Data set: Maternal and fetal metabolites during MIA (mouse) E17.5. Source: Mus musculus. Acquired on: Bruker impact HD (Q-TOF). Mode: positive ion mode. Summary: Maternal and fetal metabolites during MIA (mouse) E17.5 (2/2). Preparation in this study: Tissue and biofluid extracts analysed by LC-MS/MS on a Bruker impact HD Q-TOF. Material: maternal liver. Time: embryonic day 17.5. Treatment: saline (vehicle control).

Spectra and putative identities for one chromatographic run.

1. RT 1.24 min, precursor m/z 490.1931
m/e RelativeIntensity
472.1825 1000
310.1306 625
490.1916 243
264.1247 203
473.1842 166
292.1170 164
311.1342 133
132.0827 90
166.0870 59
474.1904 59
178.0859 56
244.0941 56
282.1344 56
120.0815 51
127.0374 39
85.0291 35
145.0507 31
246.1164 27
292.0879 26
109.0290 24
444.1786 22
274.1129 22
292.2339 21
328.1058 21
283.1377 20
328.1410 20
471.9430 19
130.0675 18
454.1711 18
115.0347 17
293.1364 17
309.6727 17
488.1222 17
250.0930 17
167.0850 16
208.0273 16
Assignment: C21H32NO12+; most likely C21H31NO12 as [M+H]+. No structure assigned. Confidence 0.98.
Assigned peaks: 120.0815 = C8H10N+ | 166.0870 = C9H12NO2+ | 178.0859 = C10H12NO2+ | 264.1247 = C14H18NO4+ | 282.1344 = C14H20NO5+ | 292.1170 = C15H18NO5+ | 310.1306 = C15H20NO6+ | 472.1825 = C21H30NO11+ (H2O lost) | 490.1916 = precursor
Structure candidates for C21H31NO12 [M+H]+, most likely first: 30% O=C(O)C(Cc1ccccc1)NCC1(O)OCC(O)C(OC2OC(CO)C(O)C(O)C2O)C1O | 5% O=C(O)C(Cc1ccccc1)NCC1(O)OC(CO)C(OC2OC(CO)C(O)C(O)C2O)C1O (in silico) | 65% something else

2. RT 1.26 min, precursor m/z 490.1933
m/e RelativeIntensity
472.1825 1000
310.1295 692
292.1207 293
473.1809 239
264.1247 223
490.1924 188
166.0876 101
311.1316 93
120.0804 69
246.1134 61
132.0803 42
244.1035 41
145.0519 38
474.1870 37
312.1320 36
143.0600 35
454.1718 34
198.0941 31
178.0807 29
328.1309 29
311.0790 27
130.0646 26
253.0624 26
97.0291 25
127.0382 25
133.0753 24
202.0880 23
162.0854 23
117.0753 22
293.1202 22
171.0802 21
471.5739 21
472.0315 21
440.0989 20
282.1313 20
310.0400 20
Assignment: C21H32NO12+; most likely C21H31NO12 as [M+H]+. No structure assigned. Confidence 0.97.
Assigned peaks: 120.0804 = C8H10N+ | 132.0803 = C9H10N+ | 244.1035 = C7H18NO8+ | 246.1134 = C14H16NO3+ | 264.1247 = C14H18NO4+ | 310.1295 = C15H20NO6+ | 472.1825 = C21H30NO11+ (H2O lost) | 490.1924 = precursor
Structure candidates for C21H31NO12 [M+H]+, most likely first: 30% O=C(O)C(Cc1ccccc1)NCC1(O)OCC(O)C(OC2OC(CO)C(O)C(O)C2O)C1O | 5% O=C(O)C(Cc1ccccc1)NCC1(O)OC(CO)C(OC2OC(CO)C(O)C(O)C2O)C1O (in silico) | 65% something else

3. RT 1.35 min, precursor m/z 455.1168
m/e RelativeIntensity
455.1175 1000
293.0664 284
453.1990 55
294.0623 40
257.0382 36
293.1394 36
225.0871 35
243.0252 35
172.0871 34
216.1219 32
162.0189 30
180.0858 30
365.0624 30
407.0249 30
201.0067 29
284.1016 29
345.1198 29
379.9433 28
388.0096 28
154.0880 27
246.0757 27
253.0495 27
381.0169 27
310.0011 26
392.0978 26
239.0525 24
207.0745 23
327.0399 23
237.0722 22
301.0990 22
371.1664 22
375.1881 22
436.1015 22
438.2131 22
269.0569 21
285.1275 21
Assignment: The ion is C18H24NaO12+. Another ion of the same compound would help confirm this. Confidence 0.93.
Assigned peaks: 172.0871 = C10H13NaO+• | 239.0525 = C9H12NaO6+ | 253.0495 = C15H9O4+ | 284.1016 = C15H17NaO4+• | 293.0664 = C14H13O7+ | 293.1394 = C16H21O5+ | 345.1198 = C15H21O9+ | 455.1175 = precursor

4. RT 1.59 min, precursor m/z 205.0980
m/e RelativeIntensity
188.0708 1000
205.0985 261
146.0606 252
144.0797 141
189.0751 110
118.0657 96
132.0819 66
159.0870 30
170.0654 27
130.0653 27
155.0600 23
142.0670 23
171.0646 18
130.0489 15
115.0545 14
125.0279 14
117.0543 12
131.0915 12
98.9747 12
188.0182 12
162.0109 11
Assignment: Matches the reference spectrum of Tryptophan. Formula C11H12N2O2, ion [M+H]+, structure NC(Cc1c[nH]c2ccccc12)C(=O)O. Ambiguous: O=C(O)CNCc1c[nH]c2ccccc12 fits too.
Assigned peaks: 118.0657 = C8H8N+ (C3H5NO2 lost) | 132.0819 = C9H10N+ (C2H3NO2 lost) | 146.0606 = C9H8NO+ (C2H5NO lost) | 188.0708 = C11H10NO2+ (NH3 lost) | 205.0985 = precursor

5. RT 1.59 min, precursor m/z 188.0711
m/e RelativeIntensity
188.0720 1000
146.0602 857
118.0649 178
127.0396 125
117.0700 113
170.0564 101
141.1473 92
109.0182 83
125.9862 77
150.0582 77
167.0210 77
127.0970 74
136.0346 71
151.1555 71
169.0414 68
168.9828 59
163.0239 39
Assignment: The ion is C11H10NO2+. Confidence 0.99.
Assigned peaks: 117.0700 = C9H9+ (C2HNO2 lost) | 118.0649 = C8H8N+ (C3H2O2 lost) | 146.0602 = C9H8NO+ (C2H2O lost) | 188.0720 = precursor

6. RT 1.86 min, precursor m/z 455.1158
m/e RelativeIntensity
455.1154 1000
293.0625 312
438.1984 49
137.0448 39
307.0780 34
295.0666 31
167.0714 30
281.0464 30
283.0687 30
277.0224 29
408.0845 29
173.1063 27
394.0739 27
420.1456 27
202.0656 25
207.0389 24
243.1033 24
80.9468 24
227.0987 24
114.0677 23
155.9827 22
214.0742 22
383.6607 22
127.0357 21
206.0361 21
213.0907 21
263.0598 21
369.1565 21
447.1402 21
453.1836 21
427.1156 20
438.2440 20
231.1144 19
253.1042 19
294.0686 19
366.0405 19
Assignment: The ion is C18H24NaO12+. Another ion of the same compound would help confirm this. Confidence 0.91.
Assigned peaks: 137.0448 = C4H9O5+ | 167.0714 = C9H11O3+ | 213.0907 = C14H13O2+ | 243.1033 = C15H15O3+ | 253.1042 = C11H18NaO5+ | 281.0464 = C16H9O5+ | 293.0625 = C12H14NaO7+ | 307.0780 = C13H16NaO7+ | 455.1154 = precursor

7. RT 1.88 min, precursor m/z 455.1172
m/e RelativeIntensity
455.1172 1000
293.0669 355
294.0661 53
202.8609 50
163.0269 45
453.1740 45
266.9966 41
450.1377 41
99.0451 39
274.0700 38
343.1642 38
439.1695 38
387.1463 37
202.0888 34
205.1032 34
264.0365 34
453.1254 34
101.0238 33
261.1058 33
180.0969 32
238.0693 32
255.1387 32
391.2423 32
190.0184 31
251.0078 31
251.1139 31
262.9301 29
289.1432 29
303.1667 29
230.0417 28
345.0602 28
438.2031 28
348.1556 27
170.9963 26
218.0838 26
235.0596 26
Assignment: The ion is C18H24NaO12+. Another ion of the same compound would help confirm this. Confidence 0.93.
Assigned peaks: 99.0451 = C5H7O2+ | 101.0238 = C4H5O3+ | 235.0596 = C12H11O5+ | 251.1139 = C10H19O7+ | 266.9966 = C5H8NaO11+ | 274.0700 = C11H14O8+• | 293.0669 = C14H13O7+ | 455.1172 = precursor

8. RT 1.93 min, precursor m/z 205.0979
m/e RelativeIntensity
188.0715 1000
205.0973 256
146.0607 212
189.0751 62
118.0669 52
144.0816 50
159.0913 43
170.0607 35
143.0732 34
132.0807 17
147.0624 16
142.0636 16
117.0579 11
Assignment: Neutral formula C11H12N2O2 ([M+H]+); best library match Tryptophan, SMILES NC(Cc1c[nH]c2ccccc12)C(=O)O. The spectrum does not separate it from O=C(O)CNCc1c[nH]c2ccccc12.
Assigned peaks: 132.0807 = C9H10N+ (C2H3NO2 lost) | 144.0816 = C10H10N+ (CH3NO2 lost) | 146.0607 = C9H8NO+ (C2H5NO lost) | 159.0913 = C10H11N2+ (CH2O2 lost) | 170.0607 = C11H8NO+ (H2O + NH3 lost) | 188.0715 = C11H10NO2+ (NH3 lost) | 205.0973 = precursor

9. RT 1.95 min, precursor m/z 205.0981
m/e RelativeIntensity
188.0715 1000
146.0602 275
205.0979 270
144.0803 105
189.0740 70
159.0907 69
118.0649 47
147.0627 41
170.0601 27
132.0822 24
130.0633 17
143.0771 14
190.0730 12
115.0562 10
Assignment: [M+H]+, C11H12N2O2, C(c1c[nH]c2ccccc12)C(N)C(=O)O, Tryptophan [level 2] The isomer O=C(O)CNCc1c[nH]c2ccccc12 fits about as well.
Assigned peaks: 118.0649 = C8H8N+ (C3H5NO2 lost) | 144.0803 = C10H10N+ (CH3NO2 lost) | 146.0602 = C9H8NO+ (C2H5NO lost) | 170.0601 = C11H8NO+ (H2O + NH3 lost) | 188.0715 = C11H10NO2+ (NH3 lost) | 205.0979 = precursor

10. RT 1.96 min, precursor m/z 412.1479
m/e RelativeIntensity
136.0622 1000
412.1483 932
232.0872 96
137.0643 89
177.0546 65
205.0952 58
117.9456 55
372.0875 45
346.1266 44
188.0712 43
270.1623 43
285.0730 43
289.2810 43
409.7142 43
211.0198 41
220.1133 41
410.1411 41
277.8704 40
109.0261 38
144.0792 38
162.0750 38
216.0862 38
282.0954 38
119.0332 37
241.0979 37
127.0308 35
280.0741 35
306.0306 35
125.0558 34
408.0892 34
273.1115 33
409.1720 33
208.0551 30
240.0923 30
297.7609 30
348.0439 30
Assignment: Not annotated.

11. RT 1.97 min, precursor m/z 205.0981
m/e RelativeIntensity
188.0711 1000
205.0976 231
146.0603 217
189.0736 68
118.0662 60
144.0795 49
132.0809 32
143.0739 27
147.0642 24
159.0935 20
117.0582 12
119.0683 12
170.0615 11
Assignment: Tryptophan, C11H12N2O2, [M+H]+, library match (level 2). SMILES NC(Cc1c[nH]c2ccccc12)C(=O)O Ambiguous: O=C(O)CNCc1c[nH]c2ccccc12 fits too.
Assigned peaks: 118.0662 = C8H8N+ (C3H5NO2 lost) | 132.0809 = C9H10N+ (C2H3NO2 lost) | 146.0603 = C9H8NO+ (C2H5NO lost) | 188.0711 = C11H10NO2+ (NH3 lost) | 205.0976 = precursor

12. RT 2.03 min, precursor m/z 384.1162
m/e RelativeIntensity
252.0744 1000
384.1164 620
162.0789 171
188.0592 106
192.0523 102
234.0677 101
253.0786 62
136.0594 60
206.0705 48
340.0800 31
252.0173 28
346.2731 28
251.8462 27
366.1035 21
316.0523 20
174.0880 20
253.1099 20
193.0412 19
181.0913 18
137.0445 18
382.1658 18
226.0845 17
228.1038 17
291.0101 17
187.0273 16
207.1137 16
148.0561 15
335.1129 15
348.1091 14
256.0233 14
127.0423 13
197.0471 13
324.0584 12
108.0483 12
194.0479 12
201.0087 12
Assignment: [M+H]+, C14H17N5O8, c1nc2c(NC(CC(=O)O)C(=O)O)ncnc2n1C1OC(CO)C(O)C1O, S-N6-succinyladenosine [level 2].
Assigned peaks: 162.0789 = C9H10N2O+• | 188.0592 = C10H8N2O2+• | 192.0523 = C7H6N5O2+ | 384.1164 = precursor

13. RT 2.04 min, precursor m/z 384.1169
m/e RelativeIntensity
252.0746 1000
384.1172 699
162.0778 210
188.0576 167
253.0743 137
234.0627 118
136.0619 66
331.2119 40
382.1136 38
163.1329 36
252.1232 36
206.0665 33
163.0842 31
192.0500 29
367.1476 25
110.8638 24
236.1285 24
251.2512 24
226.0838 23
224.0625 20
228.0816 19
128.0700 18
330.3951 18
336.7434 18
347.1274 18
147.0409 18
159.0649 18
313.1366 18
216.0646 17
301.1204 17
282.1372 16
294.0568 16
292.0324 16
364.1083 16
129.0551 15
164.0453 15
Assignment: Tentative: S-N6-succinyladenosine (C14H17N5O8, [M+H]+), O=C(O)CC(Nc1ncnc2c1ncn2C1OC(CO)C(O)C1O)C(=O)O, or a close isomer.
Assigned peaks: 136.0619 = C5H6N5+ | 162.0778 = C7H8N5+ | 188.0576 = C8H6N5O+ | 192.0500 = C6H10NO6+ | 206.0665 = C7H12NO6+ | 234.0627 = C9H8N5O3+ | 252.0746 = C11H12N2O5+•

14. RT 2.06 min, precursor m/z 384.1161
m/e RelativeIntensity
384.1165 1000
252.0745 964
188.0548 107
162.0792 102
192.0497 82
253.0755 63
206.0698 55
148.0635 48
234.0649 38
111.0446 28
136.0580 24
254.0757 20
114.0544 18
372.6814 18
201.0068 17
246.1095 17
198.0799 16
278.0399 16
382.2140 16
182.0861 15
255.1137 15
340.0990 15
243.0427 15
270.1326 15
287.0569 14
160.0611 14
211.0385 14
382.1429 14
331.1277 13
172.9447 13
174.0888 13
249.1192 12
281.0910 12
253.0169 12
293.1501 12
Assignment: C14H17N5O8, seen as [M+H]+. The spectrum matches S-N6-succinyladenosine, O=C(O)CC(Nc1ncnc2c1ncn2C1OC(CO)C(O)C1O)C(=O)O (MSI level 2). Isomers are not excluded.
Assigned peaks: 162.0792 = C9H10N2O+• | 188.0548 = C7H10NO5+ | 192.0497 = C6H10NO6+ | 384.1165 = precursor

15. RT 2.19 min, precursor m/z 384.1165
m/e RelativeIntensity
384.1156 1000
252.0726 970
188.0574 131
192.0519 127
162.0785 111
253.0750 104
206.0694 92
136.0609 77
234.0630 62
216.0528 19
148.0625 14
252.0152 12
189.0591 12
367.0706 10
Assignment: [M+H]+, C14H17N5O8, O=C(O)CC(Nc1ncnc2c1ncn2C1OC(CO)C(O)C1O)C(=O)O, S-N6-succinyladenosine [level 2].
Assigned peaks: 136.0609 = C4H10NO4+ | 148.0625 = C6H6N5+ | 162.0785 = C7H8N5+ | 188.0574 = C8H6N5O+ | 192.0519 = C7H6N5O2+ | 216.0528 = C9H6N5O2+ | 234.0630 = C9H8N5O3+ | 252.0726 = C9H10N5O4+ from *n1cnc2c(NC(CC(=O)O)C(=O)O)ncnc21 | 384.1156 = precursor

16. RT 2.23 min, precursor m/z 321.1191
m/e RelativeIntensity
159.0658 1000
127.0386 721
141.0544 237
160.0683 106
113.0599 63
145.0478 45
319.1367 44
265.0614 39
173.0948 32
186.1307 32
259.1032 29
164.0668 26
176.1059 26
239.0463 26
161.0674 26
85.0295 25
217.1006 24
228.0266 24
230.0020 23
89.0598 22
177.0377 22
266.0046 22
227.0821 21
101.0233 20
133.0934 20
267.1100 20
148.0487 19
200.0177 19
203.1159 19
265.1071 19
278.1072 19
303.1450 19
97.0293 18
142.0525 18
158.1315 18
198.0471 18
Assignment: C13H21O9+; most likely C13H20O9 as [M+H]+. No structure assigned. Confidence 0.93.
Assigned peaks: 113.0599 = C6H9O2+ | 127.0386 = C6H7O3+ | 141.0544 = C7H9O3+ | 159.0658 = C7H11O4+
Structure candidates for C13H20O9 [M+H]+, most likely first: 16% COC1=CC(=O)OC(C)C1OC1OC(CO)C(O)C(O)C1O (in silico) | 84% something else

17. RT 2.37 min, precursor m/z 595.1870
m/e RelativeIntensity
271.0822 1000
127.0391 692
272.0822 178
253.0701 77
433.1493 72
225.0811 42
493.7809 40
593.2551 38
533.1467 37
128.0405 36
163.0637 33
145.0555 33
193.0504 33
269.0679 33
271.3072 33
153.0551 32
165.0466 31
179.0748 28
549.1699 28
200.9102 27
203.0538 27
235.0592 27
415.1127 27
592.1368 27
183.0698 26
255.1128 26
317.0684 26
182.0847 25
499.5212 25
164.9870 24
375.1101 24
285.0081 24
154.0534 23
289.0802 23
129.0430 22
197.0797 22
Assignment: No annotation.

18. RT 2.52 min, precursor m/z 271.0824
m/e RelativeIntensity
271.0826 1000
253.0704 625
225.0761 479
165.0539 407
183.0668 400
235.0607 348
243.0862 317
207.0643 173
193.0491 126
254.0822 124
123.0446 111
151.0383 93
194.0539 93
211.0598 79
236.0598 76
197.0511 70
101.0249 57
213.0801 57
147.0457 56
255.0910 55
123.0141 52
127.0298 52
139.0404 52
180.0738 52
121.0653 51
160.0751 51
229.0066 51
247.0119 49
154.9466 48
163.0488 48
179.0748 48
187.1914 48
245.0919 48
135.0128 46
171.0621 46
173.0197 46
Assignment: The ion is C12H15O7+. Confidence 0.97.
Assigned peaks: 121.0653 = C8H9O+ | 123.0446 = C7H7O2+ | 151.0383 = C8H7O3+ | 193.0491 = C10H9O4+ (C2H6O3 lost) | 211.0598 = C10H11O5+ (C2H4O2 lost) | 225.0761 = C11H13O5+ (CH2O2 lost) | 235.0607 = C12H11O5+ (2 H2O lost) | 243.0862 = C11H15O6+ (CO lost) | 253.0704 = C12H13O6+ (H2O lost) | 271.0826 = precursor
